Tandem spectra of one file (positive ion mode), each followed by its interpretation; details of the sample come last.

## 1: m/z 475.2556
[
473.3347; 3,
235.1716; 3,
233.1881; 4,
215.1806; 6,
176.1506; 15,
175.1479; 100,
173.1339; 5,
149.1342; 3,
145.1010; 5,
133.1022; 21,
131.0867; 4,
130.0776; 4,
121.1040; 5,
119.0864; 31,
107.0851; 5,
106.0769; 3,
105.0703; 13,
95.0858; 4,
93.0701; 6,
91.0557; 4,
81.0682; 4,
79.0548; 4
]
Formula C23H38O10 ([M+H]+), rings plus double bonds: 5. No structure assigned. Retention 3.9 min.
Annotated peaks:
- 79.0548 C6H7+
- 93.0701 C7H9+
- 95.0858 C7H11+
- 105.0703 C8H9+
- 107.0851 C8H11+
- 119.0864 C9H11+
- 131.0867 C10H11+
- 133.1022 C10H13+
- 145.1010 C11H13+
- 173.1339 C13H17+
- 175.1479 C13H19+
- 215.1806 C16H23+

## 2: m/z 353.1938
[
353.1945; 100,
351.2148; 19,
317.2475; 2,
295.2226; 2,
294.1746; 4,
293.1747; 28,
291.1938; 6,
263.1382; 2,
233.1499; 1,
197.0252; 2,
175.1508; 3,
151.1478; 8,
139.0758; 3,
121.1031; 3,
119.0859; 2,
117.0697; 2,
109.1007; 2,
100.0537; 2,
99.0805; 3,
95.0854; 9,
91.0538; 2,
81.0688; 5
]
Likely formula C17H30O6 ([M+Na]+, ion C17H30NaO6+). Estimated probability 0.94. Retention 4.1 min.
Possible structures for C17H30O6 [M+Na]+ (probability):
- (3,7-diacetyloxy-2,8-dimethylnonan-5-yl) acetate, CC(=O)OC(CC(OC(C)=O)C(C)C)CC(OC(C)=O)C(C)C: 0.11
- 2,2-bis(acetyloxymethyl)nonyl acetate, CCCCCCCC(COC(C)=O)(COC(C)=O)COC(C)=O: 0.11
- none of these: 0.78
Annotated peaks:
- 91.0538 C7H7+
- 95.0854 C7H11+
- 99.0805 C6H11O+
- 109.1007 C8H13+
- 117.0697 C9H9+
- 119.0859 C9H11+
- 139.0758 C8H11O2+
- 151.1478 C11H19+
- 291.1938 C16H28NaO3+ (CH2O3 lost)
- 353.1945 precursor

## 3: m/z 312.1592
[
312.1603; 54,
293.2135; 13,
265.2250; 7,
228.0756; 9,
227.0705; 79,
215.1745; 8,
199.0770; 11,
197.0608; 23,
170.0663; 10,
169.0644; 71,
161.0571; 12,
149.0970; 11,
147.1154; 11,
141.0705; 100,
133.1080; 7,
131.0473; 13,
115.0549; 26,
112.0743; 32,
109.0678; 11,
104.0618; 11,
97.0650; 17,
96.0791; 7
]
The ion is C19H22NO3+. Estimated probability 1.00. Retention 4.2 min.
Annotated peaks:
- 97.0650 C6H9O+
- 104.0618 C8H8+•
- 115.0549 C9H7+ (C10H15NO3 lost)
- 141.0705 C11H9+ (C8H13NO3 lost)
- 149.0970 C10H13O+ (C9H9NO2 lost)
- 169.0644 C12H9O+ (C7H13NO2 lost)
- 197.0608 C13H9O2+ (C6H13NO lost)
- 199.0770 C13H11O2+ (C6H11NO lost)
- 227.0705 C14H11O3+ (C5H11N lost)
- 312.1603 precursor

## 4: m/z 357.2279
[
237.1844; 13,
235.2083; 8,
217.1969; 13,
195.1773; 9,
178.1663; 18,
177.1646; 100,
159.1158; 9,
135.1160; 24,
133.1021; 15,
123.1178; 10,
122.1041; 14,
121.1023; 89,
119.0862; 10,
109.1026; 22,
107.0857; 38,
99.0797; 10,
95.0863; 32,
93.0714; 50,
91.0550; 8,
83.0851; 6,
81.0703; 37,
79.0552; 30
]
Likely formula C19H32O6 ([M+H]+, ion C19H33O6+). Estimated probability 0.94. Retention 4.2 min.
Annotated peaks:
- 79.0552 C6H7+
- 81.0703 C6H9+
- 83.0851 C6H11+
- 91.0550 C7H7+
- 95.0863 C7H11+
- 99.0797 C6H11O+
- 107.0857 C8H11+
- 109.1026 C8H13+
- 119.0862 C9H11+
- 121.1023 C9H13+
- 123.1178 C9H15+
- 133.1021 C10H13+
- 177.1646 C13H21+ (C6H12O6 lost)
- 217.1969 C16H25+ (C3H8O6 lost)
- 237.1844 C15H25O2+ (C4H8O4 lost)

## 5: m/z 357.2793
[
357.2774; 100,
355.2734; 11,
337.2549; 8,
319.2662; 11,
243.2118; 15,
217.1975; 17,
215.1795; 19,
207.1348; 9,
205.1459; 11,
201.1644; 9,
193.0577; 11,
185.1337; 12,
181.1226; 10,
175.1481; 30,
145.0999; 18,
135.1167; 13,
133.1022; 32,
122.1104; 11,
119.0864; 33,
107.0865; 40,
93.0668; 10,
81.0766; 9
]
The ion is C24H37O2+. Estimated probability 0.95. Retention 4.0 min.
Annotated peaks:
- 107.0865 C8H11+
- 119.0864 C9H11+
- 133.1022 C10H13+
- 135.1167 C10H15+
- 175.1481 C13H19+ (C11H18O2 lost)
- 181.1226 C11H17O2+ (C13H20 lost)
- 185.1337 C14H17+ (C10H20O2 lost)
- 201.1644 C15H21+ (C9H16O2 lost)
- 215.1795 C16H23+ (C8H14O2 lost)
- 243.2118 C18H27+ (C6H10O2 lost)
- 319.2662 C21H35O2+ (C3H2 lost)

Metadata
Source: Homo sapiens
MS platform: maXis
Preparation in this study: Fecal extracts analysed by untargeted LC-MS/MS on a Bruker maXis qTOF mass spectrometer.
Plant types per week: fewer than 5
Material: feces
Method: maXis qTOF LC-MS/MS
Title: Feature-Based Molecular Networking Workshop - American Gut subset with metadata for plant consumption
Accession: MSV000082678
